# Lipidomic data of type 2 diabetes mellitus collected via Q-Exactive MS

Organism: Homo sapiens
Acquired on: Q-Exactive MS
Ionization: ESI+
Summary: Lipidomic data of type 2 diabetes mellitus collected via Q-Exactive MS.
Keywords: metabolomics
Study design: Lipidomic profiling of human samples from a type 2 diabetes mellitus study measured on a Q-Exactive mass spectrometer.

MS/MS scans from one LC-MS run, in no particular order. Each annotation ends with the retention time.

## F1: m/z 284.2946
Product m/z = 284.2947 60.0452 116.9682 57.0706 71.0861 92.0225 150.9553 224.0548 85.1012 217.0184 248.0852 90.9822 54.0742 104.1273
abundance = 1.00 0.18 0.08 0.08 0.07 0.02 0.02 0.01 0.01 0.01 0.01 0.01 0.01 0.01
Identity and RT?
C18H38NO+; most likely C18H37NO as [M+H]+. No structure assigned. Estimated probability 0.98. RT 7.1 min.
Possible structures for C18H37NO [M+H]+ (probability): N-hexadecylacetamide, CCCCCCCCCCCCCCCCNC(C)=O (24%); none of these (76%)
Assigned peaks: m/z 284.2947 precursor; m/z 85.1012 C6H13+; m/z 71.0861 C5H11+; m/z 60.0452 C2H6NO+; m/z 57.0706 C4H9+

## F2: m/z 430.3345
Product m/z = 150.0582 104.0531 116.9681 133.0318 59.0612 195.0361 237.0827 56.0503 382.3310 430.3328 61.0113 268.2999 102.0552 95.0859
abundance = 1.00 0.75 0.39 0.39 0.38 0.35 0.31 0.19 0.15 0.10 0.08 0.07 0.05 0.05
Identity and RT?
C24H48NO3S+; most likely C24H47NO3S as [M+H]+. No structure assigned. Likely class: Carboxylic acids and derivatives. Estimated probability 0.99. RT 7.2 min.
Possible structures for C24H47NO3S [M+H]+ (probability): Met-C19:0, CCCCCCCCCCCCCCCCCCC(=O)NC(CCSC)C(=O)O (in silico) (12%); none of these (88%)
Assigned peaks: m/z 430.3328 precursor; m/z 268.2999 C18H38N+; m/z 150.0582 C5H12NO2S+; m/z 133.0318 C5H9O2S+; m/z 104.0531 C4H10NS+; m/z 102.0552 C4H8NO2+; m/z 95.0859 C7H11+; m/z 61.0113 C2H5S+; m/z 56.0503 C3H6N+

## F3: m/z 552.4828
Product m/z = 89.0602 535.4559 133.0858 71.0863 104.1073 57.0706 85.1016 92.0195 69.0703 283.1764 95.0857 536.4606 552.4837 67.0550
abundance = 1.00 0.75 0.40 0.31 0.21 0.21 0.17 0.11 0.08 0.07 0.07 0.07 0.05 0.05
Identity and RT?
Composition C30H66NO7+; not identified further. Likely class: Organooxygen compounds. Estimated probability 0.91. RT 8.4 min.
Assigned peaks: m/z 552.4837 precursor; m/z 283.1764 C12H27O7+; m/z 95.0857 C7H11+; m/z 85.1016 C6H13+; m/z 71.0863 C5H11+; m/z 69.0703 C5H9+; m/z 67.0550 C5H7+; m/z 57.0706 C4H9+

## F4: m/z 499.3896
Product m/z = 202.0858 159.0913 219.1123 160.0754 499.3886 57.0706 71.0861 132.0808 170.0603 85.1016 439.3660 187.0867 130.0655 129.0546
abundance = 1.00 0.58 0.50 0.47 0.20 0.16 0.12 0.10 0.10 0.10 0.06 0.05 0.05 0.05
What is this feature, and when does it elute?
C31H51N2O3+; most likely C31H50N2O3 as [M+H]+. No structure assigned. Likely class: Carboxylic acids and derivatives. Estimated probability 1.00. RT 8.3 min.
Possible structures for C31H50N2O3 [M+H]+ (probability): CCCCCCCCCCCCCCCCCCC(=O)NC(Cc1c[nH]c2ccccc12)C(=O)OC (in silico) (23%); none of these (77%)
Assigned peaks: m/z 499.3886 precursor; m/z 202.0858 C12H12NO2+; m/z 187.0867 C11H11N2O+; m/z 170.0603 C11H8NO+; m/z 160.0754 C10H10NO+; m/z 159.0913 C10H11N2+; m/z 132.0808 C9H10N+; m/z 130.0655 C9H8N+; m/z 129.0546 C6H9O3+; m/z 85.1016 C6H13+; m/z 71.0861 C5H11+; m/z 57.0706 C4H9+

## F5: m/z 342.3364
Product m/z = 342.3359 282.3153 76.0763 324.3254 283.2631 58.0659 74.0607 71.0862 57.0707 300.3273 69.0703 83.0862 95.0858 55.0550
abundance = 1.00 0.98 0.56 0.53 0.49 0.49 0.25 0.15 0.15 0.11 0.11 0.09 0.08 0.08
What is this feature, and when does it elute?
Composition C21H44NO2+; not identified further. Estimated probability 0.99. RT 6.5 min.
Assigned peaks: m/z 342.3359 precursor; m/z 300.3273 C19H42NO+ (C2H2O lost); m/z 283.2631 C18H35O2+ (C3H9N lost); m/z 282.3153 C19H40N+ (C2H4O2 lost); m/z 95.0858 C7H11+; m/z 83.0862 C6H11+; m/z 76.0763 C3H10NO+; m/z 74.0607 C3H8NO+; m/z 71.0862 C5H11+; m/z 69.0703 C5H9+; m/z 58.0659 C3H8N+; m/z 57.0707 C4H9+; m/z 55.0550 C4H7+

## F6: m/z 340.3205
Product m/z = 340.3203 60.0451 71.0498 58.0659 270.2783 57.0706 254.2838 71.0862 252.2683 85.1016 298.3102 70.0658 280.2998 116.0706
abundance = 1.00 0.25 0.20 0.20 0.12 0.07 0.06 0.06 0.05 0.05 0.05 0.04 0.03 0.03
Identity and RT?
Composition C21H42NO2+; not identified further. Estimated probability 0.99. RT 7.2 min.
Assigned peaks: m/z 340.3203 precursor; m/z 298.3102 C19H40NO+ (C2H2O lost); m/z 280.2998 C19H38N+ (C2H4O2 lost); m/z 252.2683 C17H34N+ (C4H8O2 lost); m/z 116.0706 C5H10NO2+; m/z 85.1016 C6H13+; m/z 71.0862 C5H11+; m/z 71.0498 C4H7O+; m/z 70.0658 C4H8N+; m/z 60.0451 C2H6NO+; m/z 58.0659 C3H8N+; m/z 57.0706 C4H9+

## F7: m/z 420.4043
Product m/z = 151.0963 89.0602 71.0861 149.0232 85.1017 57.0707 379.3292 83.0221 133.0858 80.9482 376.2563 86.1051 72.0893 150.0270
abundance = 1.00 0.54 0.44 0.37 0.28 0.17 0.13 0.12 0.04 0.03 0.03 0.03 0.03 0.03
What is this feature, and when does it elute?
C24H54NO4+; most likely C24H50O4 as [M+NH4]+. No structure assigned. Estimated probability 0.96. RT 8.2 min.
Possible structures for C24H50O4 [M+NH4]+ (probability): 2-[2-(2-octadecoxyethoxy)ethoxy]ethanol, CCCCCCCCCCCCCCCCCCOCCOCCOCCO (23%); CC(C)CCCCCCCCCCCCCCCOCCOCCOCCO (in silico) (4%); none of these (73%)
Assigned peaks: m/z 151.0963 C6H15O4+; m/z 85.1017 C6H13+; m/z 71.0861 C5H11+; m/z 57.0707 C4H9+

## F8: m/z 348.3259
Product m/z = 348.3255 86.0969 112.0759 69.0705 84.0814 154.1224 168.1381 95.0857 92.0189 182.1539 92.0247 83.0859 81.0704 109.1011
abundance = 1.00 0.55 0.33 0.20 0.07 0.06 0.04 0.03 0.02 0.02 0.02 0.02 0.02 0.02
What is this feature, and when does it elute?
Composition C23H42NO+; not identified further. Likely class: Piperidines. Estimated probability 1.00. RT 6.8 min.
Assigned peaks: m/z 348.3255 precursor; m/z 168.1381 C10H18NO+; m/z 154.1224 C9H16NO+; m/z 112.0759 C6H10NO+; m/z 95.0857 C7H11+; m/z 86.0969 C5H12N+; m/z 84.0814 C5H10N+; m/z 69.0705 C5H9+

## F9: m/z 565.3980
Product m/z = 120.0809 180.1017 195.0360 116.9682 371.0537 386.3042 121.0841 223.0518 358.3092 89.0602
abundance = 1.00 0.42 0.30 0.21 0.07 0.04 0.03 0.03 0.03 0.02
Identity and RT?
C35H53N2O4+; most likely C35H52N2O4 as [M+H]+. No structure assigned. Likely class: Carboxylic acids and derivatives. Estimated probability 0.97. RT 7.1 min.
Possible structures for C35H52N2O4 [M+H]+ (probability): CCCCCCCCCCCCCCCC(=O)NC(Cc1ccccc1)C(=O)NC(Cc1ccccc1)C(=O)OC (in silico) (19%); none of these (81%)
Assigned peaks: m/z 180.1017 C10H14NO2+; m/z 120.0809 C8H10N+

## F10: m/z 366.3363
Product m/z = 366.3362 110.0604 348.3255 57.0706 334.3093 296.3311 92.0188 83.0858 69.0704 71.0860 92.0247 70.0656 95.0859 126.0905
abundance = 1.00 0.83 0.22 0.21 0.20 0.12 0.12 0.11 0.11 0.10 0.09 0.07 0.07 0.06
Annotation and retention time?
Composition C23H44NO2+; not identified further. Estimated probability 0.95. RT 7.9 min.
Assigned peaks: m/z 366.3362 precursor; m/z 296.3311 C20H42N+ (C3H2O2 lost); m/z 110.0604 C6H8NO+; m/z 95.0859 C7H11+; m/z 83.0858 C6H11+; m/z 71.0860 C5H11+; m/z 70.0656 C4H8N+; m/z 69.0704 C5H9+; m/z 57.0706 C4H9+
